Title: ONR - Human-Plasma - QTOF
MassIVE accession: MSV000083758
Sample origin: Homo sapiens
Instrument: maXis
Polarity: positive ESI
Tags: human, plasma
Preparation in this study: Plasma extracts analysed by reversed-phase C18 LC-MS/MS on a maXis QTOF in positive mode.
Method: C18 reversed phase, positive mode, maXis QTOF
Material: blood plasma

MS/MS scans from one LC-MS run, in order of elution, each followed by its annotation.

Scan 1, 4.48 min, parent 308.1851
85.0283 100 C4H5O2+
86.0313 8
123.0435 19 C7H7O2+
147.0800 68 C10H11O+
156.0775 20
165.0910 42 C10H13O2+
166.0943 6
202.9545 4
249.1120 19 C14H17O4+ (loss of C3H9N)
250.1172 4
251.1275 3
308.1831 13 C17H26NO4+ precursor
-> Ion formula C17H26NO4+; adduct and structure open.

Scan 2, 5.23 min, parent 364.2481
148.0754 4 C9H10NO+
272.1995 11 C18H26NO+ (loss of C3H8O3)
300.1946 11 C19H26NO2+ (loss of C2H8O2)
304.2250 11 C19H30NO2+ (loss of C2H4O2)
305.2269 6
332.2211 92 C20H30NO3+ (loss of CH4O)
333.2293 12 C20H31NO3+•
364.2487 100 C21H34NO4+ precursor
-> Precursor ion composition C21H34NO4+; no structure assigned.

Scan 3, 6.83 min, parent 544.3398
104.1068 30 C5H14NO+
124.9996 6 C2H6O4P+
184.0737 100 C5H15NO4P+
185.0787 8
230.8363 4
357.1517 5
483.2453 15
544.3434 10 C28H51NO7P+ precursor
-> LPC 20:4, C28H50NO7P, [M+H]+; lysophosphatidylcholine by its class-specific fragments. Double-bond position and branching are not determined.

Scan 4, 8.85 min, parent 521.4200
81.0709 43
95.0852 83 C7H11+
97.1010 39 C7H13+
101.0599 91 C5H9O2+
109.1016 58 C8H13+
111.0435 100 C6H7O2+
123.1158 46 C9H15+
129.0542 47 C6H9O3+
133.1021 96
137.1324 47 C10H17+
145.1022 45
147.1164 56 C11H15+
149.1321 47 C11H17+
161.1348 50
187.1462 44
189.1634 40 C14H21+
203.1418 37 C14H19O+
209.1494 38
215.1419 37 C15H19O+
217.1576 35 C15H21O+
345.2712 34
391.3568 56 C26H47O2+
457.4054 37
467.3927 52
485.3921 73
501.4013 99
503.4083 97 C32H55O4+ (loss of H2O)
518.3859 35
-> Ion formula C32H57O5+; adduct and structure open.
